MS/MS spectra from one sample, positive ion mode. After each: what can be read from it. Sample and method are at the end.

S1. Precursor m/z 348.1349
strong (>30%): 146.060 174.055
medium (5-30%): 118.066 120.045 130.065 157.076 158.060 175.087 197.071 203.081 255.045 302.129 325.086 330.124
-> Composition C20H18N3O3+; not identified further. (p = 1.00). Eluted at 175 s.
Annotated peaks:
- 118.066 C8H8N+
- 120.045 C7H6NO+
- 130.065 C9H8N+
- 146.060 C9H8NO+
- 157.076 C10H9N2+ (C10H9NO3 lost)
- 158.060 C10H8NO+ (C10H10N2O2 lost)
- 174.055 C10H8NO2+ (C10H10N2O lost)
- 175.087 C10H11N2O+ (C10H7NO2 lost)
- 197.071 C12H9N2O+ (C8H9NO2 lost)
- 203.081 C11H11N2O2+ (C9H7NO lost)
- 302.129 C19H16N3O+ (CH2O2 lost)
- 330.124 C20H16N3O2+ (H2O lost)

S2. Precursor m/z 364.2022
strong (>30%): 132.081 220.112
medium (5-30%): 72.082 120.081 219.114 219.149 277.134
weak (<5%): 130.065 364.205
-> Likely formula C22H25N3O2 ([M+H]+, ion C22H26N3O2+). (p = 0.86). Eluted at 178 s.
Annotated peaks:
- 72.082 C4H10N+
- 120.081 C8H10N+
- 130.065 C9H8N+
- 132.081 C9H10N+
- 219.149 C13H19N2O+ (C9H7NO lost)
- 220.112 C16H14N+ (C6H12N2O2 lost)
- 277.134 C18H17N2O+ (C4H9NO lost)
- 364.205 precursor

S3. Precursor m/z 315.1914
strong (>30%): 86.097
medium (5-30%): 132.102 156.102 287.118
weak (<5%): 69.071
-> Likely formula C15H26N2O5 ([M+H]+, ion C15H27N2O5+). (p = 0.97). Eluted at 184 s.
Annotated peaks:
- 69.071 C5H9+
- 86.097 C5H12N+
- 132.102 C6H14NO2+ (C9H13NO3 lost)
- 156.102 C8H14NO2+ (C7H13NO3 lost)

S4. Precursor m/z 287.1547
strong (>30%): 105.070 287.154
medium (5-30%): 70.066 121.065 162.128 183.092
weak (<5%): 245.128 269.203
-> Best formula C20H18N2 as [M+H]+; not identified further. Eluted at 187 s.
Annotated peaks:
- 70.066 C4H8N+
- 105.070 C8H9+ (C12H10N2 lost)
- 183.092 C12H11N2+ (C8H8 lost)
- 287.154 precursor

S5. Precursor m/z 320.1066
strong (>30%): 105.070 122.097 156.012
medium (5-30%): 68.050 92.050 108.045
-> Likely formula C15H17N3O3S ([M+H]+, ion C15H18N3O3S+). (p = 1.00). Eluted at 188 s.
Ranked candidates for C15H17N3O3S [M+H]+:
- 23% Nc1ccc(S(=O)(=O)NC(=O)NCCc2ccccc2)cc1 (in silico)
- 77% none of these
Annotated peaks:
- 68.050 C4H6N+
- 92.050 C6H6N+
- 105.070 C8H9+
- 108.045 C6H6NO+
- 122.097 C8H12N+ (C7H6N2O3S lost)
- 156.012 C6H6NO2S+ (C9H12N2O lost)

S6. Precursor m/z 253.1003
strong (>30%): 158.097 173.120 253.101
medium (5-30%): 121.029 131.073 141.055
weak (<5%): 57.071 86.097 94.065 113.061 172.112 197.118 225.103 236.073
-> Likely formula C12H16N2O2S ([M+H]+, ion C12H17N2O2S+). (p = 0.91). Eluted at 194 s.
Annotated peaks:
- 57.071 C4H9+ (C8H8N2O2S lost)
- 86.097 C5H12N+ (C7H5NO2S lost)
- 94.065 C6H8N+ (C6H9NO2S lost)
- 113.061 C6H9O2+ (C6H8N2S lost)
- 121.029 C7H5O2+ (C5H12N2S lost)
- 131.073 C9H9N+•
- 158.097 C11H12N+ (CH5NO2S lost)
- 172.112 C12H14N+ (H3NO2S lost)
- 173.120 C12H15N+•
- 253.101 precursor

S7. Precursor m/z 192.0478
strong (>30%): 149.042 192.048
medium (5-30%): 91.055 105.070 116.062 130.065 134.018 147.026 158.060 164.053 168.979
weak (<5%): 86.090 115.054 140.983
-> Likely formula C10H9NOS ([M+H]+, ion C10H10NOS+). (p = 0.94). Eluted at 196 s.
Annotated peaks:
- 91.055 C7H7+ (C3H3NOS lost)
- 105.070 C8H9+ (C2HNOS lost)
- 115.054 C9H7+ (CH3NOS lost)
- 116.062 C9H8+•
- 130.065 C9H8N+ (CH2OS lost)
- 134.018 C8H6S+•
- 147.026 C9H7S+ (CH3NO lost)
- 149.042 C9H9S+ (HNCO lost)
- 158.060 C10H8NO+ (H2S lost)
- 164.053 C9H10NS+ (CO lost)
- 192.048 precursor

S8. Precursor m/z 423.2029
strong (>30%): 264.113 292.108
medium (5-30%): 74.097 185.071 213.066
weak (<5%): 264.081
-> Likely formula C23H26N4O4 ([M+H]+, ion C23H27N4O4+). Class: Carboxylic acids and derivatives. (p = 0.98). Eluted at 206 s.
Annotated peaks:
- 74.097 C4H12N+
- 185.071 C11H9N2O+
- 213.066 C12H9N2O2+
- 264.113 C16H14N3O+ (C7H13NO3 lost)
- 292.108 C17H14N3O2+ (C6H13NO2 lost)

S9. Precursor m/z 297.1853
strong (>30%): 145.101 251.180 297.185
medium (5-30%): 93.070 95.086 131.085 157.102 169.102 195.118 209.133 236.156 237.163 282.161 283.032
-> Composition C20H25O2+; not identified further. (p = 1.00). Eluted at 215 s.
Annotated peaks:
- 93.070 C7H9+
- 95.086 C7H11+
- 131.085 C10H11+ (C10H14O2 lost)
- 145.101 C11H13+ (C9H12O2 lost)
- 157.102 C12H13+ (C8H12O2 lost)
- 169.102 C13H13+ (C7H12O2 lost)
- 195.118 C15H15+ (C5H10O2 lost)
- 209.133 C16H17+ (C4H8O2 lost)
- 236.156 C18H20+•
- 251.180 C19H23+ (CH2O2 lost)
- 282.161 C19H22O2+•
- 297.185 precursor

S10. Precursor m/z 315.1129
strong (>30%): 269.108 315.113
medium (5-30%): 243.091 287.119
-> Likely formula C20H14N2O2 ([M+H]+, ion C20H15N2O2+). (p = 0.90). Eluted at 222 s.
Ranked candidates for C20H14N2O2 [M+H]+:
- 49% O=C(O)c1cc2c([nH]c3ccccc32)c(C=Cc2ccccc2)n1
- 7% C=C(c1ccccc1)c1nc(C(=O)O)cc2c1[nH]c1ccccc12
- 44% none of these
Annotated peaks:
- 243.091 C17H11N2+ (C3H4O2 lost)
- 269.108 C19H13N2+ (CH2O2 lost)
- 287.119 C19H15N2O+ (CO lost)
- 315.113 precursor

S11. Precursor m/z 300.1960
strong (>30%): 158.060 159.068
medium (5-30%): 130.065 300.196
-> Composition C19H26NO2+; not identified further. (p = 0.99). Eluted at 233 s.
Annotated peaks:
- 130.065 C9H8N+ (C10H18O2 lost)
- 158.060 C10H8NO+ (C9H18O lost)
- 159.068 C10H9NO+•
- 300.196 precursor

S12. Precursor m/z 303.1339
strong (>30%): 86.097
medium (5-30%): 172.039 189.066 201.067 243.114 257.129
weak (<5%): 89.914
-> Likely formula C16H18N2O4 ([M+H]+, ion C16H19N2O4+). (p = 0.99). Eluted at 238 s.
Ranked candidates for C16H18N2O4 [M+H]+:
- 14% CC(C)CC(NC(=O)C(C#N)=Cc1ccc(O)cc1)C(=O)O (in silico)
- 4% CC(C)CC(N=Cc1nc(-c2ccccc2)oc1O)C(=O)O
- 4% CCC(C)C(NC(=O)C(C#N)=Cc1ccc(O)cc1)C(=O)O (in silico)
- 78% none of these
Annotated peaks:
- 86.097 C5H12N+
- 172.039 C10H6NO2+ (C6H13NO2 lost)
- 189.066 C10H9N2O2+ (C6H10O2 lost)
- 201.067 C11H9N2O2+ (C5H10O2 lost)
- 243.114 C14H15N2O2+ (C2H4O2 lost)
- 257.129 C15H17N2O2+ (CH2O2 lost)

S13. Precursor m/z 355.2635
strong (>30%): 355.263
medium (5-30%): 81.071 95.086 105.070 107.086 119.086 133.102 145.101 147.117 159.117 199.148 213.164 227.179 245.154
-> Composition C24H35O2+; not identified further. Possibly formed in the source. (p = 1.00). Eluted at 239 s.
Annotated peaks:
- 81.071 C6H9+
- 95.086 C7H11+
- 105.070 C8H9+
- 107.086 C8H11+
- 119.086 C9H11+
- 133.102 C10H13+
- 145.101 C11H13+
- 147.117 C11H15+
- 159.117 C12H15+ (C12H20O2 lost)
- 199.148 C15H19+ (C9H16O2 lost)
- 213.164 C16H21+ (C8H14O2 lost)
- 227.179 C17H23+ (C7H12O2 lost)
- 245.154 C16H21O2+ (C8H14 lost)
- 355.263 precursor

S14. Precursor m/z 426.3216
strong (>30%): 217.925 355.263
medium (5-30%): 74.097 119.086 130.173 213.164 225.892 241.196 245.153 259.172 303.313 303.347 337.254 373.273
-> Composition C24H44NO5+; not identified further. (p = 1.00). Eluted at 239 s.
Annotated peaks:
- 119.086 C9H11+
- 213.164 C16H21+
- 337.254 C24H33O+ (H11NO4 lost)
- 355.263 C24H35O2+ (H9NO3 lost)

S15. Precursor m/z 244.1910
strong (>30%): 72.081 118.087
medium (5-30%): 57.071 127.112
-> Likely formula C13H25NO3 ([M+H]+, ion C13H26NO3+). (p = 1.00). Eluted at 239 s.
Ranked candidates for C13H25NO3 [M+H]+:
- 43% 2-(octanoylamino)pentanoic acid, CCCCCCCC(=O)NC(CCC)C(=O)O
- 11% Val-C8:0, CCCCCCCC(=O)NC(C(=O)O)C(C)C
- 46% none of these
Annotated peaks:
- 57.071 C4H9+ (C9H17NO3 lost)
- 72.081 C4H10N+ (C9H16O3 lost)
- 118.087 C5H12NO2+ (C8H14O lost)
- 127.112 C8H15O+ (C5H11NO2 lost)

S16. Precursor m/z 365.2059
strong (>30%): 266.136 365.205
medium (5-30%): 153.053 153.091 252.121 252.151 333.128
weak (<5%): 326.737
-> Likely formula C17H30N2O5 ([M+Na]+, ion C17H30N2NaO5+). (p = 0.97). Eluted at 240 s.
Ranked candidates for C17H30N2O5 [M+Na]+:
- 10% CC(C)CC(=O)C(=O)NC(CC(C)C)C(=O)NC(C(=O)O)C(C)C (in silico)
- 6% CCC(C)C(NC(=O)C(=O)CC(C)C)C(=O)NC(C(=O)O)C(C)C (in silico)
- 84% none of these
Annotated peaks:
- 153.053 C6H10NaO3+
- 153.091 C9H13O2+
- 252.121 C11H19NNaO4+ (C6H11NO lost)
- 266.136 C12H21NNaO4+ (C5H9NO lost)
- 365.205 precursor

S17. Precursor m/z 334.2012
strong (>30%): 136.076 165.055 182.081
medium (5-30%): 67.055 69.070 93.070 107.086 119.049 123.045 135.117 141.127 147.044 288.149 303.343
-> Likely formula C19H27NO4 ([M+H]+, ion C19H28NO4+). (p = 0.97). Eluted at 242 s.
Annotated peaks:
- 67.055 C5H7+
- 69.070 C5H9+
- 93.070 C7H9+
- 107.086 C8H11+
- 119.049 C8H7O+
- 123.045 C7H7O2+
- 135.117 C10H15+ (C9H13NO4 lost)
- 136.076 C8H10NO+ (C11H18O3 lost)
- 141.127 C9H17O+ (C10H11NO3 lost)
- 147.044 C9H7O2+ (C10H21NO2 lost)
- 165.055 C9H9O3+ (C10H19NO lost)
- 182.081 C9H12NO3+ (C10H16O lost)

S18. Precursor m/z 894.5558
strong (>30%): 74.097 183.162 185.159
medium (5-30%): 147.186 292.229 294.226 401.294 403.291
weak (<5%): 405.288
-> Not annotated. Eluted at 249 s.

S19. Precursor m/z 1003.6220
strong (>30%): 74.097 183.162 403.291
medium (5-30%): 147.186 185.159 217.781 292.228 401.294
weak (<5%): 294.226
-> Unknown. Eluted at 258 s.

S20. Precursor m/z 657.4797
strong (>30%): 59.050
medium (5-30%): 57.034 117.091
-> [M+H]+ of C33H68O12: PPG (11), CC(O)COC(C)COC(C)COC(C)COC(C)COC(C)COC(C)COC(C)COC(C)COC(C)COC(C)CO. (p = 0.96). Eluted at 267 s.
Ranked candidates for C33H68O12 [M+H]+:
- 96% PPG (11), CC(O)COC(C)COC(C)COC(C)COC(C)COC(C)COC(C)COC(C)COC(C)COC(C)COC(C)CO
- 4% none of these
Annotated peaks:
- 57.034 C3H5O+
- 59.050 C3H7O+
- 117.091 C6H13O2+

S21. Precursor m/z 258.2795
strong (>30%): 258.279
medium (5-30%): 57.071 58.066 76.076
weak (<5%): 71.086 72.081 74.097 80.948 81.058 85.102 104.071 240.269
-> Likely formula C16H35NO ([M+H]+, ion C16H36NO+). (p = 0.97). Eluted at 273 s.
Annotated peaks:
- 57.071 C4H9+
- 58.066 C3H8N+
- 71.086 C5H11+ (C11H25NO lost)
- 72.081 C4H10N+ (C12H26O lost)
- 74.097 C4H12N+ (C12H24O lost)
- 76.076 C3H10NO+ (C13H26 lost)
- 85.102 C6H13+ (C10H23NO lost)
- 240.269 C16H34N+ (H2O lost)
- 258.279 precursor

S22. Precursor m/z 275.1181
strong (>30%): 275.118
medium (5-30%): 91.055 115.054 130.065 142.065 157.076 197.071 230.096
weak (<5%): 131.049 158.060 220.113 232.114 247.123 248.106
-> Likely formula C18H14N2O ([M+H]+, ion C18H15N2O+). (p = 0.71). Eluted at 276 s.
Annotated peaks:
- 91.055 C7H7+ (C11H8N2O lost)
- 115.054 C9H7+ (C9H8N2O lost)
- 130.065 C9H8N+ (C9H7NO lost)
- 131.049 C9H7O+ (C9H8N2 lost)
- 142.065 C10H8N+ (C8H7NO lost)
- 157.076 C10H9N2+ (C8H6O lost)
- 158.060 C10H8NO+ (C8H7N lost)
- 197.071 C12H9N2O+ (C6H6 lost)
- 220.113 C16H14N+ (C2HNO lost)
- 230.096 C17H12N+ (CH3NO lost)
- 247.123 C17H15N2+ (CO lost)
- 275.118 precursor

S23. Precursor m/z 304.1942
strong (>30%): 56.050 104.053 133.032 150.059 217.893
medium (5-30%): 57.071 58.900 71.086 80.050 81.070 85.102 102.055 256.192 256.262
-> Level 2: C15H29NO3S | [M+H]+ | CCCCCCCCCC(=O)NC(CCSC)C(=O)O. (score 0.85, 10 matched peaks). Eluted at 286 s.
Annotated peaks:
- 56.050 C3H6N+
- 57.071 C4H9+
- 71.086 C5H11+
- 81.070 C6H9+
- 85.102 C6H13+
- 102.055 C4H8NO2+
- 104.053 C4H10NS+
- 133.032 C5H9O2S+ (C10H21NO lost)
- 150.059 C5H12NO2S+ (C10H18O lost)
- 256.192 C14H26NO3+ (CH4S lost)

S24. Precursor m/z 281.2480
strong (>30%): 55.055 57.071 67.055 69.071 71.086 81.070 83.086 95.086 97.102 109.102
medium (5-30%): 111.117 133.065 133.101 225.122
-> Composition C18H33O2+; not identified further. (p = 1.00). Eluted at 289 s.
Annotated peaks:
- 55.055 C4H7+
- 57.071 C4H9+
- 67.055 C5H7+
- 69.071 C5H9+
- 71.086 C5H11+
- 81.070 C6H9+
- 83.086 C6H11+ (C12H22O2 lost)
- 95.086 C7H11+ (C11H22O2 lost)
- 97.102 C7H13+ (C11H20O2 lost)
- 109.102 C8H13+ (C10H20O2 lost)
- 111.117 C8H15+ (C10H18O2 lost)
- 133.101 C10H13+ (C8H20O2 lost)

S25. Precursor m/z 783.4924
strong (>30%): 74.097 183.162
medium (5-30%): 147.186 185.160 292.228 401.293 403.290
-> No annotation. Eluted at 289 s.

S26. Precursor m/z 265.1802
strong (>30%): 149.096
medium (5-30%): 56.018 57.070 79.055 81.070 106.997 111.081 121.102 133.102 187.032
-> Composition C16H25O3+; not identified further. (p = 0.98). Eluted at 296 s.
Ranked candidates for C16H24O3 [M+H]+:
- 30% (4-oxo-2-adamantyl) 2,2-dimethylbutanoate, CCC(C)(C)C(=O)OC1C2CC3CC(C2)C(=O)C1C3
- 9% (4-oxo-1-adamantyl) 2,2-dimethylbutanoate, CCC(C)(C)C(=O)OC12CC3CC(C1)C(=O)C(C3)C2
- 61% none of these
Annotated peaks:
- 57.070 C4H9+
- 79.055 C6H7+ (C10H18O3 lost)
- 81.070 C6H9+ (C10H16O3 lost)
- 111.081 C7H11O+ (C9H14O2 lost)
- 121.102 C9H13+ (C7H12O3 lost)
- 133.102 C10H13+ (C6H12O3 lost)
- 149.096 C10H13O+ (C6H12O2 lost)

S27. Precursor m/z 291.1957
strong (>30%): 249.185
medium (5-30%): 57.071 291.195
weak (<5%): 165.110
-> Composition C18H27O3+; not identified further. (p = 0.99). Eluted at 297 s.
Annotated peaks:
- 57.071 C4H9+
- 249.185 C16H25O2+ (C2H2O lost)
- 291.195 precursor

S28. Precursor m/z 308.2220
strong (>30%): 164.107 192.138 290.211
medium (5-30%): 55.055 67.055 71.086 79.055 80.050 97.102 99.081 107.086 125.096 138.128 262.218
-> Likely formula C18H29NO3 ([M+H]+, ion C18H30NO3+). (p = 0.93). Eluted at 297 s.
Annotated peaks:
- 55.055 C4H7+
- 67.055 C5H7+
- 71.086 C5H11+
- 79.055 C6H7+
- 80.050 C5H6N+
- 97.102 C7H13+
- 99.081 C6H11O+
- 107.086 C8H11+
- 125.096 C8H13O+ (C10H17NO2 lost)
- 138.128 C9H16N+ (C9H14O3 lost)
- 164.107 C10H14NO+ (C8H16O2 lost)
- 192.138 C12H18NO+ (C6H12O2 lost)
- 262.218 C17H28NO+ (CH2O2 lost)

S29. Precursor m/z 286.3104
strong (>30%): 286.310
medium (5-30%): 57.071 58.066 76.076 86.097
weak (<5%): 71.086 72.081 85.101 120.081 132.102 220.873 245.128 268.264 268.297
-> Likely formula C18H39NO ([M+H]+, ion C18H40NO+). (p = 0.95). Eluted at 299 s.
Ranked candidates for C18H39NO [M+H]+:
- 18% 1-(pentadecylamino)propan-2-ol, CCCCCCCCCCCCCCCNCC(C)O
- 3% CCCCCCCCCCCCCC(C)NCC(C)O (in silico)
- 79% none of these
Annotated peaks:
- 57.071 C4H9+
- 58.066 C3H8N+
- 71.086 C5H11+
- 72.081 C4H10N+
- 76.076 C3H10NO+
- 85.101 C6H13+
- 86.097 C5H12N+
- 286.310 precursor

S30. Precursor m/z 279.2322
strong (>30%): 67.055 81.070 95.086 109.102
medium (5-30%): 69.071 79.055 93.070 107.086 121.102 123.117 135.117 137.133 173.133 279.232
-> Composition C18H31O2+; not identified further. (p = 1.00). Eluted at 302 s.
Annotated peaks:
- 67.055 C5H7+
- 69.071 C5H9+
- 79.055 C6H7+
- 81.070 C6H9+ (C12H22O2 lost)
- 93.070 C7H9+ (C11H22O2 lost)
- 95.086 C7H11+ (C11H20O2 lost)
- 107.086 C8H11+ (C10H20O2 lost)
- 109.102 C8H13+ (C10H18O2 lost)
- 121.102 C9H13+ (C9H18O2 lost)
- 123.117 C9H15+ (C9H16O2 lost)
- 135.117 C10H15+ (C8H16O2 lost)
- 137.133 C10H17+ (C8H14O2 lost)
- 279.232 precursor

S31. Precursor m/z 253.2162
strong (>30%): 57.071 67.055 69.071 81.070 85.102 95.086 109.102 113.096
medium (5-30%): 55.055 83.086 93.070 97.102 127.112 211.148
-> Composition C16H29O2+; not identified further. Class: Fatty Acyls. (p = 1.00). Eluted at 306 s.
Annotated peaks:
- 55.055 C4H7+ (C12H22O2 lost)
- 57.071 C4H9+ (C12H20O2 lost)
- 67.055 C5H7+ (C11H22O2 lost)
- 69.071 C5H9+ (C11H20O2 lost)
- 81.070 C6H9+ (C10H20O2 lost)
- 83.086 C6H11+ (C10H18O2 lost)
- 85.102 C6H13+ (C10H16O2 lost)
- 93.070 C7H9+ (C9H20O2 lost)
- 95.086 C7H11+ (C9H18O2 lost)
- 97.102 C7H13+ (C9H16O2 lost)
- 109.102 C8H13+ (C8H16O2 lost)
- 113.096 C7H13O+ (C9H16O lost)
- 127.112 C8H15O+ (C8H14O lost)

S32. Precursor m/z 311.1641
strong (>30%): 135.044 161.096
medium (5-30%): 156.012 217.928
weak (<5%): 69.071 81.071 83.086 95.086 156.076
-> [M+H]+ of C20H22O3: Avobenzone, COc1ccc(C(=O)CC(=O)c2ccc(C(C)(C)C)cc2)cc1. (p = 0.92). Eluted at 306 s.
Ranked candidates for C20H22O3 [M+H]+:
- 92% Avobenzone, COc1ccc(C(=O)CC(=O)c2ccc(C(C)(C)C)cc2)cc1
- 8% none of these
Annotated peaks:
- 69.071 C5H9+
- 81.071 C6H9+
- 83.086 C6H11+
- 95.086 C7H11+
- 135.044 C8H7O2+ methylenedioxybenzyl or methoxybenzoyl
- 161.096 C11H13O+ (C9H10O2 lost)

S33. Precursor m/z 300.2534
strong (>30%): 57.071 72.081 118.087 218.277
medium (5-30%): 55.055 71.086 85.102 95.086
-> Likely formula C17H33NO3 ([M+H]+, ion C17H34NO3+). (p = 0.97). Eluted at 308 s.
Ranked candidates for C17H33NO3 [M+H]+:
- 23% 2-(dodecanoylamino)pentanoic acid, CCCCCCCCCCCC(=O)NC(CCC)C(=O)O
- 13% Val-C12:0, CCCCCCCCCCCC(=O)NC(C(=O)O)C(C)C
- 64% none of these
Annotated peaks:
- 55.055 C4H7+
- 57.071 C4H9+
- 71.086 C5H11+
- 72.081 C4H10N+
- 85.102 C6H13+
- 95.086 C7H11+
- 118.087 C5H12NO2+ (C12H22O lost)

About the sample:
Source: Bacillus subtilis
This injection: treatment: asulam
Study: ChemProp2-Xenobiotic Metabolism
MassIVE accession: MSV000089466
